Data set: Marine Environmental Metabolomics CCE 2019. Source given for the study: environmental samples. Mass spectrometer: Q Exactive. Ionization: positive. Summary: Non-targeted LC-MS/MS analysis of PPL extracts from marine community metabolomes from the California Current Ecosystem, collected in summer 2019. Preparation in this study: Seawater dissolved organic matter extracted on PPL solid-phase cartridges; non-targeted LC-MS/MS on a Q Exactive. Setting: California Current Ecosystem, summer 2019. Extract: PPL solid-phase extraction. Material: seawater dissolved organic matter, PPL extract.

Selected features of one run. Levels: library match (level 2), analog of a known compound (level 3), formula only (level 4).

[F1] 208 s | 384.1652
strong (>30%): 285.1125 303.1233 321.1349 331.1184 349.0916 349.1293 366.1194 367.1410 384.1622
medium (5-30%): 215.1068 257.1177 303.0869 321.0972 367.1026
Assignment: The ion is C18H26NO8+. Estimated probability 1.00.
Peak formulas, by exact mass: 384.1622 C18H26NO8+ precursor; 367.1410 C18H23O8+ loss of NH3; 349.1293 C18H21O7+ loss of H2O + NH3; 331.1184 C18H19O6+ loss of 2 H2O + NH3; 321.1349 C17H21O6+ loss of CH5NO2; 321.0972 C16H17O7+ loss of C2H9NO; 303.1233 C17H19O5+ loss of CH7NO3; 303.0869 C16H15O6+ loss of C2H11NO2; 285.1125 C17H17O4+ loss of CH9NO4; 257.1177 C16H17O3+; 215.1068 C14H15O2+

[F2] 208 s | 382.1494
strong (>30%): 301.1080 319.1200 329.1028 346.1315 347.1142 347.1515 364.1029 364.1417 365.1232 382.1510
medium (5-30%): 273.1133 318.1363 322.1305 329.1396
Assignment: The ion is C18H24NO8+. Estimated probability 0.98.
Peak formulas, by exact mass: 382.1510 C18H24NO8+ precursor; 365.1232 C18H21O8+ loss of NH3; 347.1142 C18H19O7+ loss of H2O + NH3; 329.1028 C18H17O6+ loss of 2 H2O + NH3; 322.1305 C16H20NO6+ loss of C2H4O2; 301.1080 C17H17O5+ loss of CH7NO3; 273.1133 C16H17O4+

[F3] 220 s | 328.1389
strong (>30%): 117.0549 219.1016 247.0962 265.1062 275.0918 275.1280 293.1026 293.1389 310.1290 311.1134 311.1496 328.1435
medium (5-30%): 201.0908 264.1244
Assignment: The ion is C15H22NO7+. Estimated probability 1.00.
Peak formulas, by exact mass: 328.1435 C15H22NO7+ precursor; 311.1134 C15H19O7+ loss of NH3; 310.1290 C15H20NO6+ loss of H2O; 293.1026 C15H17O6+ loss of H2O + NH3; 275.0918 C15H15O5+ loss of 2 H2O + NH3; 264.1244 C14H18NO4+ loss of CH2O2 + H2O; 219.1016 C13H15O3+; 201.0908 C13H13O2+; 117.0549 C5H9O3+

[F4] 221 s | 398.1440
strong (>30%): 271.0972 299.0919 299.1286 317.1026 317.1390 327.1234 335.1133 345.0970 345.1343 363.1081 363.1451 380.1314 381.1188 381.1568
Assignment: The ion is C18H24NO9+. Estimated probability 0.95.
Peak formulas, by exact mass: 381.1188 C18H21O9+ loss of NH3; 363.1081 C18H19O8+ loss of H2O + NH3; 345.0970 C18H17O7+ loss of 2 H2O + NH3; 335.1133 C17H19O7+ loss of CH5NO2; 317.1026 C17H17O6+ loss of CH7NO3; 299.0919 C17H15O5+ loss of CH9NO4; 271.0972 C16H15O4+

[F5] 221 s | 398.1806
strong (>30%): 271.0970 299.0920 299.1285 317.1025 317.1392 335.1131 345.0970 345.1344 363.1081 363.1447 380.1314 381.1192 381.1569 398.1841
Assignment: Likely formula C19H24O8 ([M+NH4]+, ion C19H28NO8+). Estimated probability 0.98.
Peak formulas, by exact mass: 398.1841 C19H28NO8+ precursor; 381.1569 C19H25O8+ loss of NH3; 363.1447 C19H23O7+ loss of H2O + NH3; 345.1344 C19H21O6+ loss of 2 H2O + NH3; 335.1131 C17H19O7+ loss of C2H9NO; 317.1392 C18H21O5+ loss of CH7NO3; 317.1025 C17H17O6+ loss of C2H11NO2; 299.1285 C18H19O4+ loss of CH9NO4; 299.0920 C17H15O5+ loss of C2H13NO3; 271.0970 C16H15O4+

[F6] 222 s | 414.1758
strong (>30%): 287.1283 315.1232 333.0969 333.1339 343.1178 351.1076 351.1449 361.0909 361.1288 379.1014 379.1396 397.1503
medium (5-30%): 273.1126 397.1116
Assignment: Likely formula C19H24O9 ([M+NH4]+, ion C19H28NO9+). Estimated probability 0.98.
Peak formulas, by exact mass: 397.1503 C19H25O9+ loss of NH3; 379.1396 C19H23O8+ loss of H2O + NH3; 361.1288 C19H21O7+ loss of 2 H2O + NH3; 351.1449 C18H23O7+ loss of CH5NO2; 351.1076 C17H19O8+ loss of C2H9NO; 343.1178 C19H19O6+ loss of H9NO3; 333.1339 C18H21O6+ loss of CH7NO3; 333.0969 C17H17O7+ loss of C2H11NO2; 315.1232 C18H19O5+ loss of CH9NO4; 287.1283 C17H19O4+; 273.1126 C16H17O4+

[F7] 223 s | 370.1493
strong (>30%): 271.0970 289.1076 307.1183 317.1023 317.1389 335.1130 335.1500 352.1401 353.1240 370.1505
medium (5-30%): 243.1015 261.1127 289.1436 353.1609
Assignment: The ion is C17H24NO8+. Estimated probability 0.99.
Peak formulas, by exact mass: 370.1505 C17H24NO8+ precursor; 353.1240 C17H21O8+ loss of NH3; 352.1401 C17H22NO7+ loss of H2O; 335.1130 C17H19O7+ loss of H2O + NH3; 317.1023 C17H17O6+ loss of 2 H2O + NH3; 307.1183 C16H19O6+ loss of CH5NO2; 289.1076 C16H17O5+ loss of CH7NO3; 271.0970 C16H15O4+ loss of CH9NO4; 261.1127 C15H17O4+; 243.1015 C15H15O3+

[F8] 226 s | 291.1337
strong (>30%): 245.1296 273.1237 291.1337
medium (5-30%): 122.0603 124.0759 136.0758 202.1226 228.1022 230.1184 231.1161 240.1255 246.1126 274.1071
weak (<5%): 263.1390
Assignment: The ion is C15H19N2O4+. Estimated probability 1.00.
Peak formulas, by exact mass: 291.1337 C15H19N2O4+ precursor; 273.1237 C15H17N2O3+ loss of H2O; 263.1390 C14H19N2O3+ loss of CO; 246.1126 C14H16NO3+ loss of CH3NO; 245.1296 C14H17N2O2+ loss of CH2O2; 230.1184 C14H16NO2+ loss of CH3NO2; 228.1022 C14H14NO2+ loss of CH5NO2; 202.1226 C13H16NO+ loss of C2H3NO3; 136.0758 C8H10NO+; 124.0759 C7H10NO+; 122.0603 C7H8NO+

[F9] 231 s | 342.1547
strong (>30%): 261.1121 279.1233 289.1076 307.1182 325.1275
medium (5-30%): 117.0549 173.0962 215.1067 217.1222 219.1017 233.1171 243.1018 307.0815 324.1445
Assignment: Likely formula C16H20O7 ([M+NH4]+, ion C16H24NO7+). Estimated probability 0.96.
Peak formulas, by exact mass: 324.1445 C16H22NO6+ loss of H2O; 307.1182 C16H19O6+ loss of H2O + NH3; 289.1076 C16H17O5+ loss of 2 H2O + NH3; 279.1233 C15H19O5+ loss of CH5NO2; 261.1121 C15H17O4+ loss of CH7NO3; 243.1018 C15H15O3+ loss of CH9NO4; 233.1171 C14H17O3+; 219.1017 C13H15O3+; 217.1222 C14H17O2+; 215.1067 C14H15O2+; 173.0962 C12H13O+; 117.0549 C5H9O3+

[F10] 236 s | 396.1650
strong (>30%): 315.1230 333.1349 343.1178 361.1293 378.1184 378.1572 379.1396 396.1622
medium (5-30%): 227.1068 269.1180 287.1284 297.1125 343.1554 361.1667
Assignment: Unknown.

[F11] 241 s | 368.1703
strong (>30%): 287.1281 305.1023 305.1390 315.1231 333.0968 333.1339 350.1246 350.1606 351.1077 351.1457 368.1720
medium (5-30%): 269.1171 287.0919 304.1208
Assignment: The ion is C18H26NO7+. Estimated probability 1.00.
Peak formulas, by exact mass: 368.1720 C18H26NO7+ precursor; 351.1457 C18H23O7+ loss of NH3; 350.1606 C18H24NO6+ loss of H2O; 333.1339 C18H21O6+ loss of H2O + NH3; 315.1231 C18H19O5+ loss of 2 H2O + NH3; 305.1390 C17H21O5+ loss of CH5NO2; 305.1023 C16H17O6+ loss of C2H9NO; 287.1281 C17H19O4+ loss of CH7NO3; 287.0919 C16H15O5+ loss of C2H11NO2

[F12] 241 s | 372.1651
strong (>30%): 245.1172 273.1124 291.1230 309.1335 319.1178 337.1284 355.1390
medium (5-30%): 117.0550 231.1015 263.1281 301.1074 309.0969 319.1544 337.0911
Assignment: Likely formula C17H22O8 ([M+NH4]+, ion C17H26NO8+). Estimated probability 0.96.
Peak formulas, by exact mass: 355.1390 C17H23O8+ loss of NH3; 337.1284 C17H21O7+ loss of H2O + NH3; 319.1178 C17H19O6+ loss of 2 H2O + NH3; 309.1335 C16H21O6+ loss of CH5NO2; 301.1074 C17H17O5+ loss of H9NO3; 291.1230 C16H19O5+ loss of CH7NO3; 273.1124 C16H17O4+ loss of CH9NO4; 263.1281 C15H19O4+; 245.1172 C15H17O3+; 231.1015 C14H15O3+; 117.0550 C5H9O3+

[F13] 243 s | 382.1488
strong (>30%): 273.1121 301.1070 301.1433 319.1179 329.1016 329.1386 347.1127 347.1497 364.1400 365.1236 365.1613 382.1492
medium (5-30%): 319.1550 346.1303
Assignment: The ion is C18H24NO8+. Estimated probability 1.00.
Peak formulas, by exact mass: 382.1492 C18H24NO8+ precursor; 365.1236 C18H21O8+ loss of NH3; 364.1400 C18H22NO7+ loss of H2O; 347.1127 C18H19O7+ loss of H2O + NH3; 346.1303 C18H20NO6+ loss of 2 H2O; 319.1179 C17H19O6+ loss of CH5NO2; 273.1121 C16H17O4+

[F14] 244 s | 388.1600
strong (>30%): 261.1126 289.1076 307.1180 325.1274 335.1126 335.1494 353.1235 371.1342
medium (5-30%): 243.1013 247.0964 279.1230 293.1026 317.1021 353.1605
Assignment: Likely formula C17H22O9 ([M+NH4]+, ion C17H26NO9+). Likely class: Prenol lipids. Estimated probability 0.99.
Peak formulas, by exact mass: 371.1342 C17H23O9+ loss of NH3; 353.1235 C17H21O8+ loss of H2O + NH3; 335.1126 C17H19O7+ loss of 2 H2O + NH3; 317.1021 C17H17O6+ loss of H9NO3; 307.1180 C16H19O6+ loss of CH7NO3; 293.1026 C15H17O6+ loss of C2H9NO3; 289.1076 C16H17O5+ loss of CH9NO4; 279.1230 C15H19O5+; 261.1126 C15H17O4+; 247.0964 C14H15O4+

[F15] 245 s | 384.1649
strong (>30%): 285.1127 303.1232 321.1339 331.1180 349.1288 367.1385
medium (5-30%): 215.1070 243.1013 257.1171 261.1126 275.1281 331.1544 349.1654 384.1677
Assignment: Likely formula C18H22O8 ([M+NH4]+, ion C18H26NO8+). Estimated probability 0.97.
Peak formulas, by exact mass: 384.1677 C18H26NO8+ precursor; 349.1288 C18H21O7+ loss of H2O + NH3; 331.1180 C18H19O6+ loss of 2 H2O + NH3; 321.1339 C17H21O6+ loss of CH5NO2; 303.1232 C17H19O5+ loss of CH7NO3; 285.1127 C17H17O4+ loss of CH9NO4; 275.1281 C16H19O4+; 261.1126 C15H17O4+; 215.1070 C14H15O2+

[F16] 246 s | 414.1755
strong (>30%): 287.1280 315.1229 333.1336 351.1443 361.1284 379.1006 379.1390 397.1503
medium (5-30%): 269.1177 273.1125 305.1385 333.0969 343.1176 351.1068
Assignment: Likely formula C19H24O9 ([M+NH4]+, ion C19H28NO9+). Estimated probability 0.98.
Peak formulas, by exact mass: 397.1503 C19H25O9+ loss of NH3; 379.1390 C19H23O8+ loss of H2O + NH3; 361.1284 C19H21O7+ loss of 2 H2O + NH3; 351.1443 C18H23O7+ loss of CH5NO2; 343.1176 C19H19O6+ loss of H9NO3; 333.1336 C18H21O6+ loss of CH7NO3; 333.0969 C17H17O7+ loss of C2H11NO2; 315.1229 C18H19O5+ loss of CH9NO4; 305.1385 C17H21O5+; 287.1280 C17H19O4+; 273.1125 C16H17O4+; 269.1177 C17H17O3+

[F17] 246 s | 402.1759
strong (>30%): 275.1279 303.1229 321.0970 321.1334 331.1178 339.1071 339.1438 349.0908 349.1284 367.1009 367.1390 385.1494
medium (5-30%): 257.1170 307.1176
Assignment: Likely formula C18H24O9 ([M+NH4]+, ion C18H28NO9+). Estimated probability 0.99.
Peak formulas, by exact mass: 385.1494 C18H25O9+ loss of NH3; 367.1390 C18H23O8+ loss of H2O + NH3; 349.1284 C18H21O7+ loss of 2 H2O + NH3; 339.1438 C17H23O7+ loss of CH5NO2; 331.1178 C18H19O6+ loss of H9NO3; 321.1334 C17H21O6+ loss of CH7NO3; 321.0970 C16H17O7+ loss of C2H11NO2; 303.1229 C17H19O5+ loss of CH9NO4; 275.1279 C16H19O4+

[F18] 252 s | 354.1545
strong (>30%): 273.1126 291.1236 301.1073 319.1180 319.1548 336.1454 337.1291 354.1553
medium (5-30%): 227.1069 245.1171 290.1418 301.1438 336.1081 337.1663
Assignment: The ion is C17H24NO7+. Estimated probability 1.00.
Peak formulas, by exact mass: 354.1553 C17H24NO7+ precursor; 337.1291 C17H21O7+ loss of NH3; 336.1454 C17H22NO6+ loss of H2O; 319.1180 C17H19O6+ loss of H2O + NH3; 301.1073 C17H17O5+ loss of 2 H2O + NH3; 291.1236 C16H19O5+ loss of CH5NO2; 273.1126 C16H17O4+ loss of CH7NO3; 245.1171 C15H17O3+; 227.1069 C15H15O2+

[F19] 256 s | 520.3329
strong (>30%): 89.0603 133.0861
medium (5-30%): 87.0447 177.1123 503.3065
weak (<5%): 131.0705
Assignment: C22H46O12, seen as [M+NH4]+. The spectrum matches undecaethylene glycol, OCCOCCOCCOCCOCCOCCOCCOCCOCCOCCOCCO (MSI level 2). Belongs to Organooxygen compounds.
Peak formulas, by exact mass: 503.3065 C22H47O12+ loss of NH3; 177.1123 C8H17O4+ from *CCOCCOCCOCCO; 133.0861 C6H13O3+ from *CCOCCOCCO; 131.0705 C6H11O3+; 89.0603 C4H9O2+ from *CCOCCO; 87.0447 C4H7O2+

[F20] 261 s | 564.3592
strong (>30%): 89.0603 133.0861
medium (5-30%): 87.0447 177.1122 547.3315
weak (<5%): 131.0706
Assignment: dodecaethylene glycol, C24H50O13, [M+NH4]+, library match (level 2). SMILES OCCOCCOCCOCCOCCOCCOCCOCCOCCOCCOCCOCCO. Belongs to Organic oxygen compounds > Organooxygen compounds.
Peak formulas, by exact mass: 177.1122 C8H17O4+ from *CCOCCOCCOCCO; 133.0861 C6H13O3+ from *CCOCCOCCO; 131.0706 C6H11O3+; 89.0603 C4H9O2+ from *CCOCCO; 87.0447 C4H7O2+

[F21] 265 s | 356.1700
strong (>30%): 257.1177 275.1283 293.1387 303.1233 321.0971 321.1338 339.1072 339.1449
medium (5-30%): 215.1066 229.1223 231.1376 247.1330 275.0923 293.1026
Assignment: The ion is C17H26NO7+. Estimated probability 1.00.
Peak formulas, by exact mass: 339.1449 C17H23O7+ loss of NH3; 321.1338 C17H21O6+ loss of H2O + NH3; 303.1233 C17H19O5+ loss of 2 H2O + NH3; 293.1387 C16H21O5+ loss of CH5NO2; 293.1026 C15H17O6+ loss of C2H9NO; 275.1283 C16H19O4+ loss of CH7NO3; 275.0923 C15H15O5+ loss of C2H11NO2; 257.1177 C16H17O3+ loss of CH9NO4; 247.1330 C15H19O3+; 229.1223 C15H17O2+; 215.1066 C14H15O2+

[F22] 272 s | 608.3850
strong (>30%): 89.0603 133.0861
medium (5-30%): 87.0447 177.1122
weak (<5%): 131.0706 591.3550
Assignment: Level 3: C26H54O14 | [M+NH4]+ | HO-PEG13-OH or isomer | OCCOCCOCCOCCOCCOCCOCCOCCOCCOCCOCCOCCOCCO.
Peak formulas, by exact mass: 177.1122 C8H17O4+; 133.0861 C6H13O3+; 89.0603 C4H9O2+; 87.0447 C4H7O2+

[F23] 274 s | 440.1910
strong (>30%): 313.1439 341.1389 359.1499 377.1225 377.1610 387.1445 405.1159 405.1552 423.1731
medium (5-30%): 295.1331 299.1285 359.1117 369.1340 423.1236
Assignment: Likely formula C21H26O9 ([M+NH4]+, ion C21H30NO9+). Estimated probability 0.95.
Peak formulas, by exact mass: 405.1552 C21H25O8+ loss of H2O + NH3; 387.1445 C21H23O7+ loss of 2 H2O + NH3; 377.1610 C20H25O7+ loss of CH5NO2; 369.1340 C21H21O6+ loss of H9NO3; 359.1499 C20H23O6+ loss of CH7NO3; 341.1389 C20H21O5+ loss of CH9NO4; 313.1439 C19H21O4+; 299.1285 C18H19O4+; 295.1331 C19H19O3+

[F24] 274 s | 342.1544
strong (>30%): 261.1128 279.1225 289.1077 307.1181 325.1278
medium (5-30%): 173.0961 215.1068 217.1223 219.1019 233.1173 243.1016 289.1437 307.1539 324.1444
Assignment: Likely formula C16H20O7 ([M+NH4]+, ion C16H24NO7+). Estimated probability 0.98.
Peak formulas, by exact mass: 324.1444 C16H22NO6+ loss of H2O; 307.1181 C16H19O6+ loss of H2O + NH3; 289.1077 C16H17O5+ loss of 2 H2O + NH3; 261.1128 C15H17O4+ loss of CH7NO3; 243.1016 C15H15O3+ loss of CH9NO4; 233.1173 C14H17O3+; 219.1019 C13H15O3+; 217.1223 C14H17O2+; 215.1068 C14H15O2+; 173.0961 C12H13O+

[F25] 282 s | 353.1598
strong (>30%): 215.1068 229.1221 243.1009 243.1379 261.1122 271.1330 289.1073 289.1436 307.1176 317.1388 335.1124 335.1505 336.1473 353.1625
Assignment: Likely formula C18H24O7 ([M+H]+, ion C18H25O7+). Estimated probability 0.91.
Possible structures for C18H24O7 [M+H]+ (probability): CC(O)C1OC(=O)CC2C1CC1OC(=O)C3(C)C(O)C4OC4C2(C)C13 (in silico): 11%; CC(O)C1OC(=O)CC2C3(C)C(O)CCC4(C)C(=O)OC(C43)C3OC132 (in silico): 4%; C=C(C)C1C2OC(=O)C1C1(O)C3OC3C3(CCC(C)(O)O3)C1(C)C2O: 3%; CC(O)C1OC(=O)CC2=C1C(O)C1OC(=O)C3(C)CCC(O)C2(C)C13 (in silico): 3%; other: 79%
Peak formulas, by exact mass: 353.1625 C18H25O7+ precursor; 335.1505 C18H23O6+ loss of H2O; 317.1388 C18H21O5+ loss of 2 H2O; 307.1176 C16H19O6+ loss of C2H6O; 289.1436 C17H21O4+ loss of CH2O2 + H2O; 289.1073 C16H17O5+ loss of C2H8O2; 271.1330 C17H19O3+ loss of CH6O4; 261.1122 C15H17O4+ loss of C3H8O3; 243.1379 C16H19O2+; 229.1221 C15H17O2+; 215.1068 C14H15O2+

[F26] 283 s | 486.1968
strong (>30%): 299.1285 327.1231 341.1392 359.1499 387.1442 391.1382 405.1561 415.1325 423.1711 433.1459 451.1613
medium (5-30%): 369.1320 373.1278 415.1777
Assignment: The ion is C22H32NO11+. Estimated probability 1.00.
Peak formulas, by exact mass: 451.1613 C22H27O10+ loss of H2O + NH3; 405.1561 C21H25O8+ loss of CH7NO3; 387.1442 C21H23O7+ loss of CH9NO4; 359.1499 C20H23O6+; 341.1392 C20H21O5+; 327.1231 C19H19O5+

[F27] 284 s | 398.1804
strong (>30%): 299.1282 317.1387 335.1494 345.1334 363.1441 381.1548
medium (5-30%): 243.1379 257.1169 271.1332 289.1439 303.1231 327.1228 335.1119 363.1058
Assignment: Likely formula C19H24O8 ([M+NH4]+, ion C19H28NO8+). Estimated probability 0.98.
Peak formulas, by exact mass: 381.1548 C19H25O8+ loss of NH3; 363.1441 C19H23O7+ loss of H2O + NH3; 345.1334 C19H21O6+ loss of 2 H2O + NH3; 335.1494 C18H23O6+ loss of CH5NO2; 327.1228 C19H19O5+ loss of H9NO3; 317.1387 C18H21O5+ loss of CH7NO3; 303.1231 C17H19O5+ loss of C2H9NO3; 299.1282 C18H19O4+ loss of CH9NO4; 289.1439 C17H21O4+; 271.1332 C17H19O3+; 243.1379 C16H19O2+

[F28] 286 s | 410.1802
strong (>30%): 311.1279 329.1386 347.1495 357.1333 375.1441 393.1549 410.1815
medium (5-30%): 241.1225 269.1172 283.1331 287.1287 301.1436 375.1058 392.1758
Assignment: Likely formula C20H24O8 ([M+NH4]+, ion C20H28NO8+). Estimated probability 0.95.
Peak formulas, by exact mass: 410.1815 C20H28NO8+ precursor; 393.1549 C20H25O8+ loss of NH3; 375.1441 C20H23O7+ loss of H2O + NH3; 357.1333 C20H21O6+ loss of 2 H2O + NH3; 347.1495 C19H23O6+ loss of CH5NO2; 329.1386 C19H21O5+ loss of CH7NO3; 311.1279 C19H19O4+ loss of CH9NO4; 301.1436 C18H21O4+; 287.1287 C17H19O4+; 283.1331 C18H19O3+; 269.1172 C17H17O3+; 241.1225 C16H17O2+

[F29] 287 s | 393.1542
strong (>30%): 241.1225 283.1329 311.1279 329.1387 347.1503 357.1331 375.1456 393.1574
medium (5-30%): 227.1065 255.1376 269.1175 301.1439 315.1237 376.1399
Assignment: The ion is C20H25O8+. Estimated probability 1.00.
Peak formulas, by exact mass: 393.1574 C20H25O8+ precursor; 375.1456 C20H23O7+ loss of H2O; 347.1503 C19H23O6+ loss of CH2O2; 329.1387 C19H21O5+ loss of CH2O2 + H2O; 315.1237 C18H19O5+ loss of C2H6O3; 311.1279 C19H19O4+ loss of CH6O4; 301.1439 C18H21O4+ loss of C2H4O4; 283.1329 C18H19O3+; 269.1175 C17H17O3+; 241.1225 C16H17O2+; 227.1065 C15H15O2+

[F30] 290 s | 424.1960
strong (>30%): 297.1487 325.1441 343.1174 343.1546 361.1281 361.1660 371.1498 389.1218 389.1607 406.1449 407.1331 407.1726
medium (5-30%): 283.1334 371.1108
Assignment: Likely formula C21H26O8 ([M+NH4]+, ion C21H30NO8+). Estimated probability 0.94.
Peak formulas, by exact mass: 407.1726 C21H27O8+ loss of NH3; 389.1607 C21H25O7+ loss of H2O + NH3; 371.1498 C21H23O6+ loss of 2 H2O + NH3; 361.1660 C20H25O6+ loss of CH5NO2; 343.1546 C20H23O5+ loss of CH7NO3; 325.1441 C20H21O4+ loss of CH9NO4; 297.1487 C19H21O3+; 283.1334 C18H19O3+
